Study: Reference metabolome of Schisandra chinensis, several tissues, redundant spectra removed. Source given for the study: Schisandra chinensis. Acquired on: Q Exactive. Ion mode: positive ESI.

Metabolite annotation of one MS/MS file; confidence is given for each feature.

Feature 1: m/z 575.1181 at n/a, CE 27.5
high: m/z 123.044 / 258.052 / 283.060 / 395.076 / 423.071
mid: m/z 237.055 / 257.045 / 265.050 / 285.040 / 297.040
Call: C30H22O12, [M+H]+, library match (level 2). SMILES Oc1ccc(C2Oc3cc(O)cc(O)c3C23C(=O)Oc2cc(O)c4c(c23)OC(c2ccc(O)c(O)c2)C(O)C4)cc1O. Compound class: Phenylpropanoids and polyketides / 2-arylbenzofuran flavonoids.
Peaks:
- 123.044 C7H7O2+
- 237.055 C15H9O3+
- 257.045 C14H9O5+
- 258.052 C14H10O5+•
- 265.050 C16H9O4+
- 283.060 C16H11O5+
- 285.040 C15H9O6+
- 297.040 C16H9O6+
- 395.076 C21H15O8+
- 423.071 C22H15O9+

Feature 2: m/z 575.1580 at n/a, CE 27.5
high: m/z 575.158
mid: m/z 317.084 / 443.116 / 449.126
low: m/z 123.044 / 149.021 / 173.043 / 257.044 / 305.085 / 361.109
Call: Ion C22H32NaO16+, likely [M+Na]+ of C22H32O16; structure open. (p = 0.98).
Candidates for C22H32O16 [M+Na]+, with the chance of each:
- Cc1occc(=O)c1OC1OC(COC2OCC(O)(COC3OCC(O)C(O)C3O)C2O)C(O)C(O)C1O (in silico) (0.12)
- other (0.88)
Peaks:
- 123.044 C7H7O2+
- 149.021 C6H6NaO3+
- 173.043 C5H10NaO5+
- 257.044 C14H9O5+
- 305.085 C10H18NaO9+
- 317.084 C11H18NaO9+
- 443.116 C17H24NaO12+
- 449.126 C16H26NaO13+
- 575.158 precursor

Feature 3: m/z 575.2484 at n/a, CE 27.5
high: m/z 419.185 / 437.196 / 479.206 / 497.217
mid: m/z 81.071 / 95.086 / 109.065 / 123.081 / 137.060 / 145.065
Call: Ion C30H39O11+, likely [M+H]+ of C30H38O11; structure open. (p = 0.91).
Peaks:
- 81.071 C6H9+
- 95.086 C7H11+
- 109.065 C7H9O+
- 123.081 C8H11O+
- 137.060 C8H9O2+
- 145.065 C10H9O+
- 437.196 C26H29O6+
- 479.206 C28H31O7+ (loss of C2H8O4)
- 497.217 C28H33O8+ (loss of C2H6O3)

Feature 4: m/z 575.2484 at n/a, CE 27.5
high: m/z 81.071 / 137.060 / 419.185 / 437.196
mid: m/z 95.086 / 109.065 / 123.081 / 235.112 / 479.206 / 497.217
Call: Ion C30H39O11+, likely [M+H]+ of C30H38O11; structure open. (p = 0.91).
Peaks:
- 81.071 C6H9+
- 95.086 C7H11+
- 109.065 C7H9O+
- 123.081 C8H11O+
- 137.060 C8H9O2+
- 235.112 C17H15O+
- 437.196 C26H29O6+
- 479.206 C28H31O7+ (loss of C2H8O4)
- 497.217 C28H33O8+ (loss of C2H6O3)

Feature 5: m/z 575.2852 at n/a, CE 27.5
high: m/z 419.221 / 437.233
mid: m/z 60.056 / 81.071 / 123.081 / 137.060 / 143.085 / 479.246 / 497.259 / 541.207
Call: Ion C31H43O10+, likely [M+H]+ of C31H42O10; structure open. (p = 0.94).
Peaks:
- 81.071 C6H9+
- 123.081 C8H11O+
- 137.060 C8H9O2+
- 143.085 C11H11+
- 437.233 C27H33O5+

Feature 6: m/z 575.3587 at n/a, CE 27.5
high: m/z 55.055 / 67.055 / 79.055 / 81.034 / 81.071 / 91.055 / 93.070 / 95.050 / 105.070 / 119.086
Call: The ion is C33H51O8+. (p = 0.93).
Peaks:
- 55.055 C4H7+
- 67.055 C5H7+
- 79.055 C6H7+
- 81.034 C5H5O+
- 81.071 C6H9+
- 91.055 C7H7+
- 93.070 C7H9+
- 95.050 C6H7O+
- 105.070 C8H9+
- 119.086 C9H11+

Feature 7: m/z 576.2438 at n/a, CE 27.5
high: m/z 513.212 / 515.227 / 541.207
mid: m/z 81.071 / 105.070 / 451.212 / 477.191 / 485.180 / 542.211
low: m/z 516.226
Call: The ion is C29H38NO11+. (p = 0.91).
Candidates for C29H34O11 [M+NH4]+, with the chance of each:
- Physalin I, COC12CC=CC(=O)C1(C)C1CCC3(O)C(=O)OC4(C)C5CC6(C)C(COC7(OC34C6C7=O)C1CC2O)C(=O)O5 (0.14)
- CC1C(=O)OC2C1OC13OC4(CCC5(C)C(=O)C(C)C2C51)CC12OC(=O)CC1(O)OC(C)(C)C2CC1OC14C3=O (0.06)
- CC12CC3OC(=O)C1COC14OC5(C2C1=O)C(O)(CCC1C4CC(O)C2C(CO)C=CC(=O)C12C)C(=O)OC35C (0.03)
- other (0.77)
Peaks:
- 81.071 C6H9+
- 105.070 C8H9+
- 451.212 C27H31O6+
- 477.191 C28H29O7+ (loss of CH9NO4)
- 485.180 C26H29O9+ (loss of C3H9NO2)
- 513.212 C28H33O9+ (loss of CH5NO2)
- 515.227 C28H35O9+ (loss of CH3NO2)
- 541.207 C29H33O10+ (loss of H2O + NH3)

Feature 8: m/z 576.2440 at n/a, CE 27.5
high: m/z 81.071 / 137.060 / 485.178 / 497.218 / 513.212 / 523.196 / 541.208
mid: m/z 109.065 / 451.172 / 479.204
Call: Ion C29H38NO11+, likely [M+NH4]+ of C29H34O11; structure open. (p = 0.99).
Candidates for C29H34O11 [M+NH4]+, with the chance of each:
- CC1C(=O)OC2C1OC13OC4(CCC5(C)C(=O)C(C)C2C51)CC12OC(=O)CC1(O)OC(C)(C)C2CC1OC14C3=O (0.19)
- CC1=CC(=CC(C)C(=O)C2(C)CCC34OC(=O)C(O)(C2)C3C2CC3C(C)(C)OC5CC(=O)OC53C4(O)O2)OC1=O (0.03)
- CC1=CC(=CC(C)C2C3C(=O)OC4(CCC32C)C(C(=O)O)C2CC3C(C)(C)OC5CC(=O)OC53C4(O)O2)OC1=O (0.03)
- Physalin I, COC12CC=CC(=O)C1(C)C1CCC3(O)C(=O)OC4(C)C5CC6(C)C(COC7(OC34C6C7=O)C1CC2O)C(=O)O5 (0.03)
- other (0.72)
Peaks:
- 81.071 C6H9+
- 109.065 C7H9O+
- 137.060 C8H9O2+
- 497.218 C28H33O8+ (loss of CH5NO3)
- 513.212 C28H33O9+ (loss of CH5NO2)
- 523.196 C29H31O9+ (loss of 2 H2O + NH3)
- 541.208 C29H33O10+ (loss of H2O + NH3)

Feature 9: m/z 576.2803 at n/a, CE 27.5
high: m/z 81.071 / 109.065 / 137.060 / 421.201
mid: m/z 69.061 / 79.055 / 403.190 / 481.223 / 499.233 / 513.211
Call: Ion C30H42NO10+, likely [M+NH4]+ of C30H38O10; structure open. (p = 0.99).
Peaks:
- 79.055 C6H7+
- 81.071 C6H9+
- 109.065 C7H9O+
- 137.060 C8H9O2+
- 481.223 C28H33O7+ (loss of C2H9NO3)
- 499.233 C28H35O8+ (loss of C2H7NO2)

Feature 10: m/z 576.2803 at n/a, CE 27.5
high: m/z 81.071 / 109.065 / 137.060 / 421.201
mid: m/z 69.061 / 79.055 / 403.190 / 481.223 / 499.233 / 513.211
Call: Ion C30H42NO10+, likely [M+NH4]+ of C30H38O10; structure open. (p = 0.99).
Peaks:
- 79.055 C6H7+
- 81.071 C6H9+
- 109.065 C7H9O+
- 137.060 C8H9O2+
- 481.223 C28H33O7+ (loss of C2H9NO3)
- 499.233 C28H35O8+ (loss of C2H7NO2)

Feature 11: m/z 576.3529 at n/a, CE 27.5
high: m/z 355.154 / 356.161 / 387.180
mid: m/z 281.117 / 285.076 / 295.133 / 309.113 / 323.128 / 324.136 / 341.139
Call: Ion C32H50NO8+, likely [M+NH4]+ of C32H46O8; structure open. (p = 0.97).
Peaks:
- 281.117 C18H17O3+
- 285.076 C16H13O5+
- 295.133 C19H19O3+
- 309.113 C19H17O4+
- 356.161 C21H24O5+•
- 387.180 C22H27O6+

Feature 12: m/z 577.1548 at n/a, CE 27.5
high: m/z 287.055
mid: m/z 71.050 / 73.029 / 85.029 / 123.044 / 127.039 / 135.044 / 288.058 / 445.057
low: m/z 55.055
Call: Level 3: related to the [M+H]+ ion of kaempferol-3-O-rutinoside, CC1OC(OCC2OC(Oc3c(-c4ccc(O)cc4)oc4cc(O)cc(O)c4c3=O)C(O)C(O)C2O)C(O)C(O)C1O, with -H2O (-18.0106 Da). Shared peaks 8, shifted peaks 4. Ion formula C27H29O14+. The scaffold is a hypothesis.
Peaks:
- 71.050 C4H7O+
- 85.029 C4H5O2+
- 127.039 C6H7O3+
- 287.055 C15H11O6+

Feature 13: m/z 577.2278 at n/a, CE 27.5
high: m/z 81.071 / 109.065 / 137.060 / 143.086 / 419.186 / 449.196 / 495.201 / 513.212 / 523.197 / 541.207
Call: Ion C29H37O12+, likely [M+H]+ of C29H36O12; structure open. (p = 0.98).
Peaks:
- 81.071 C6H9+
- 109.065 C7H9O+
- 137.060 C8H9O2+
- 143.086 C11H11+
- 419.186 C26H27O5+
- 449.196 C27H29O6+
- 495.201 C28H31O8+ (loss of CH6O4)
- 513.212 C28H33O9+ (loss of CH2O2 + H2O)
- 523.197 C29H31O9+ (loss of 3 H2O)
- 541.207 C29H33O10+ (loss of 2 H2O)

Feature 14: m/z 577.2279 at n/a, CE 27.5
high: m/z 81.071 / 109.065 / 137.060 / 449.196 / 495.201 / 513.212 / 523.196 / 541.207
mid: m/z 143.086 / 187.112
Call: Ion C29H37O12+, likely [M+H]+ of C29H36O12; structure open. (p = 0.98).
Peaks:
- 81.071 C6H9+
- 109.065 C7H9O+
- 137.060 C8H9O2+
- 143.086 C11H11+
- 187.112 C13H15O+
- 449.196 C27H29O6+
- 495.201 C28H31O8+ (loss of CH6O4)
- 513.212 C28H33O9+ (loss of CH2O2 + H2O)
- 523.196 C29H31O9+ (loss of 3 H2O)
- 541.207 C29H33O10+ (loss of 2 H2O)

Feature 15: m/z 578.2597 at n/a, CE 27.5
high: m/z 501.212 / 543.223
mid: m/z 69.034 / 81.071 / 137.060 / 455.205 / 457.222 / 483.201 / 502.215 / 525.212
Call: Ion C29H40NO11+, likely [M+NH4]+ of C29H36O11; structure open. (p = 0.99).
Peaks:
- 69.034 C4H5O+
- 81.071 C6H9+
- 137.060 C8H9O2+
- 457.222 C26H33O7+
- 483.201 C27H31O8+ (loss of C2H9NO3)
- 501.212 C27H33O9+ (loss of C2H7NO2)
- 525.212 C29H33O9+ (loss of 2 H2O + NH3)
- 543.223 C29H35O10+ (loss of H2O + NH3)

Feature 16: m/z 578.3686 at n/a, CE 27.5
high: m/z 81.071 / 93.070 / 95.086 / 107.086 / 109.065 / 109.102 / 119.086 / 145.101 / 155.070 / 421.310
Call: Ion C32H52NO8+, likely [M+NH4]+ of C32H48O8; structure open. (p = 0.96).
Peaks:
- 81.071 C6H9+
- 93.070 C7H9+
- 95.086 C7H11+
- 107.086 C8H11+
- 109.065 C7H9O+
- 109.102 C8H13+
- 119.086 C9H11+
- 145.101 C11H13+
- 155.070 C8H11O3+
- 421.310 C29H41O2+

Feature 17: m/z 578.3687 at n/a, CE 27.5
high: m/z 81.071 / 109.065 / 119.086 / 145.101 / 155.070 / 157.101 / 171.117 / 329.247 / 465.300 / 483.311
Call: Ion C32H52NO8+, likely [M+NH4]+ of C32H48O8; structure open. (p = 0.99).
Peaks:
- 81.071 C6H9+
- 109.065 C7H9O+
- 119.086 C9H11+
- 145.101 C11H13+
- 155.070 C8H11O3+
- 157.101 C12H13+
- 171.117 C13H15+
- 329.247 C22H33O2+
- 465.300 C30H41O4+
- 483.311 C30H43O5+ (loss of C2H9NO3)

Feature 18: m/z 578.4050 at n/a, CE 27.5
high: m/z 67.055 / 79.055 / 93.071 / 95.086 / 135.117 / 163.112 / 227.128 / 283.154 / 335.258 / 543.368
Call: Ion C33H56NO7+, likely [M+NH4]+ of C33H52O7; structure open. (p = 0.98).
Peaks:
- 67.055 C5H7+
- 79.055 C6H7+
- 93.071 C7H9+
- 95.086 C7H11+
- 135.117 C10H15+
- 163.112 C11H15O+
- 227.128 C12H19O4+
- 283.154 C15H23O5+
- 335.258 C21H35O3+
- 543.368 C33H51O6+ (loss of H2O + NH3)

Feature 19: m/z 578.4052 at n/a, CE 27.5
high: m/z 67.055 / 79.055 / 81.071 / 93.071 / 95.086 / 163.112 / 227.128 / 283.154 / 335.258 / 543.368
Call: Ion C33H56NO7+, likely [M+NH4]+ of C33H52O7; structure open. (p = 0.98).
Peaks:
- 67.055 C5H7+
- 79.055 C6H7+
- 81.071 C6H9+
- 93.071 C7H9+
- 95.086 C7H11+
- 163.112 C11H15O+
- 227.128 C12H19O4+
- 283.154 C15H23O5+
- 335.258 C21H35O3+
- 543.368 C33H51O6+ (loss of H2O + NH3)

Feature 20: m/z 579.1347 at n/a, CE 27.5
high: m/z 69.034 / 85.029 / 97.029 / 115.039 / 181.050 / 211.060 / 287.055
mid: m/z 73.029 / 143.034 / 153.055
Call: Ion C26H27O15+, likely [M+H]+ of C26H26O15; structure open. (p = 0.96).
Peaks:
- 69.034 C4H5O+
- 73.029 C3H5O2+
- 85.029 C4H5O2+
- 97.029 C5H5O2+
- 115.039 C5H7O3+
- 143.034 C6H7O4+
- 153.055 C8H9O3+
- 181.050 C9H9O4+
- 211.060 C10H11O5+
- 287.055 C15H11O6+
